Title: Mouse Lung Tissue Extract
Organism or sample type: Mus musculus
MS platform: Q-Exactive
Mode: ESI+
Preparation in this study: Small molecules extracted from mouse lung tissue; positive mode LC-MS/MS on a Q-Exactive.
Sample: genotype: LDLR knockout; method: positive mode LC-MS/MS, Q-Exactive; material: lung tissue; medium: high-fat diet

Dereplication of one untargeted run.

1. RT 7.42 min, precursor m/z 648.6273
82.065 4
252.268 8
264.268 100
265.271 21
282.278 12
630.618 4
Head-group and chain ions give ceramide: Cer 18:1;O2/24:1, C42H81NO3, [M+H]+.
Assigned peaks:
  82.065 C5H8N+
  252.268 C17H34N+
  264.268 C18H34N+
  282.278 C18H36NO+
  630.618 C42H80NO2+

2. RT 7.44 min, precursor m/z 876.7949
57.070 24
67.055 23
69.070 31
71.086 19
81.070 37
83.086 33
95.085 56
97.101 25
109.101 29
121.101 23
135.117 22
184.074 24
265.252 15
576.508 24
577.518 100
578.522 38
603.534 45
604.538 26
Ion C55H106NO6+, likely [M+NH4]+ of C55H102O6; structure open. Confidence 0.95.
Assigned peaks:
  57.070 C4H9+
  67.055 C5H7+
  69.070 C5H9+
  71.086 C5H11+
  81.070 C6H9+
  83.086 C6H11+
  95.085 C7H11+
  97.101 C7H13+
  109.101 C8H13+
  121.101 C9H13+
  135.117 C10H15+
  184.074 C9H12O4+•
  265.252 C18H33O+
  576.508 C37H68O4+•
  577.518 C37H69O4+
  603.534 C39H71O4+

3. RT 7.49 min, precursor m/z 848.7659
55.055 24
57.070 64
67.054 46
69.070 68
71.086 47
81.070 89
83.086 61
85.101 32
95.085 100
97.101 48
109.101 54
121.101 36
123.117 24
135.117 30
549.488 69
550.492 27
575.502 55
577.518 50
triacylglycerol; TG 50:2; C53H98O6; [M+NH4]+. Sum composition; the individual chains are not resolved.
Assigned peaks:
  55.055 C4H7+
  57.070 C4H9+
  67.054 C5H7+
  69.070 C5H9+
  71.086 C5H11+
  81.070 C6H9+
  83.086 C6H11+
  85.101 C6H13+
  95.085 C7H11+
  97.101 C7H13+
  109.101 C8H13+
  121.101 C9H13+
  123.117 C9H15+
  135.117 C10H15+
  549.488 C35H65O4+
  575.502 C37H67O4+
  577.518 C37H69O4+

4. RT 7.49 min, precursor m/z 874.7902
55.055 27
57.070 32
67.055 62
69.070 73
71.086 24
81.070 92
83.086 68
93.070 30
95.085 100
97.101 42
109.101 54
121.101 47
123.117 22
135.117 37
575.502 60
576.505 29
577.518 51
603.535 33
[M+NH4]+ of TG 52:3, C55H100O6 (rule-based lipid annotation).
Assigned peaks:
  55.055 C4H7+
  57.070 C4H9+
  67.055 C5H7+
  69.070 C5H9+
  71.086 C5H11+
  81.070 C6H9+
  83.086 C6H11+
  93.070 C7H9+
  95.085 C7H11+
  97.101 C7H13+
  109.101 C8H13+
  121.101 C9H13+
  123.117 C9H15+
  135.117 C10H15+
  575.502 C37H67O4+
  577.518 C37H69O4+
  603.535 C39H71O4+

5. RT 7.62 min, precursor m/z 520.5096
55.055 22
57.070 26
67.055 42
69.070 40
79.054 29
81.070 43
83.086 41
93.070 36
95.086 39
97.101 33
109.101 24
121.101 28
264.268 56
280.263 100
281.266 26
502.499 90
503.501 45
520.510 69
Fragments are those of a ceramide. Mass fits Cer 18:1;O2/16:0, C34H67NO3, as [M+H-H2O]+.
Assigned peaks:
  55.055 C4H7+
  57.070 C4H9+
  67.055 C5H7+
  69.070 C5H9+
  79.054 C6H7+
  81.070 C6H9+
  83.086 C6H11+
  93.070 C7H9+
  95.086 C7H11+
  97.101 C7H13+
  109.101 C8H13+
  121.101 C9H13+
  264.268 C18H34N+
  280.263 C18H34NO+
  502.499 C34H64NO+
  520.510 precursor

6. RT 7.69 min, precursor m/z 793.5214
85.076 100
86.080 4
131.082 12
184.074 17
Unknown.

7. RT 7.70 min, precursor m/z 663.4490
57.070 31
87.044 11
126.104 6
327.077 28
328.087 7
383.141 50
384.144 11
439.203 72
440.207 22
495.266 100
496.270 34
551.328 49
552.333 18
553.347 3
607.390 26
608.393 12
Level 2: Tris(2,4-di-tert-butylphenyl)phosphate | C42H63O4P | [M+H]+ | CC(C)(C)c1ccc(OP(=O)(Oc2ccc(C(C)(C)C)cc2C(C)(C)C)Oc2ccc(C(C)(C)C)cc2C(C)(C)C)c(C(C)(C)C)c1.
Assigned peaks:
  327.077 C18H16O4P+
  383.141 C22H24O4P+
  439.203 C26H32O4P+
  495.266 C30H40O4P+
  551.328 C34H48O4P+
  607.390 C38H56O4P+

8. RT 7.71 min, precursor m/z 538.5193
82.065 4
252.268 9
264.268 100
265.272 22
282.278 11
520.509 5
Cer 18:1;O2/16:0, C34H67NO3, [M+H]+; ceramide by its class-specific fragments.
Assigned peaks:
  82.065 C5H8N+
  252.268 C17H34N+
  264.268 C18H34N+
  282.278 C18H36NO+
  520.509 C34H66NO2+

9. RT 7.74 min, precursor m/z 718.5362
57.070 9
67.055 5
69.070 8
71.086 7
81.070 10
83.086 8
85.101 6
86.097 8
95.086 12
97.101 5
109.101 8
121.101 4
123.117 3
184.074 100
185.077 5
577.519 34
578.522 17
Composition C39H77NO8P+; not identified further. Confidence 0.98.
Assigned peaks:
  57.070 C4H9+
  67.055 C5H7+
  69.070 C5H9+
  71.086 C5H11+
  81.070 C6H9+
  83.086 C6H11+
  85.101 C6H13+
  86.097 C5H12N+
  95.086 C7H11+
  97.101 C7H13+
  109.101 C8H13+
  121.101 C9H13+
  184.074 C5H15NO4P+
  577.519 C37H69O4+

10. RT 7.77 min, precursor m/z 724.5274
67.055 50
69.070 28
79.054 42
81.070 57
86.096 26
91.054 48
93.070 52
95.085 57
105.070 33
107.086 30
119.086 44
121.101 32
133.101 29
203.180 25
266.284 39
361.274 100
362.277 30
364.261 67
Composition C41H75NO7P+; not identified further. Confidence 1.00.
Assigned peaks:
  67.055 C5H7+
  69.070 C5H9+
  79.054 C6H7+
  81.070 C6H9+
  86.096 C5H12N+
  91.054 C7H7+
  93.070 C7H9+
  95.085 C7H11+
  105.070 C8H9+
  107.086 C8H11+
  119.086 C9H11+
  121.101 C9H13+
  133.101 C10H13+
  203.180 C15H23+
  266.284 C18H36N+
  361.274 C23H37O3+
  364.261 C18H39NO4P+
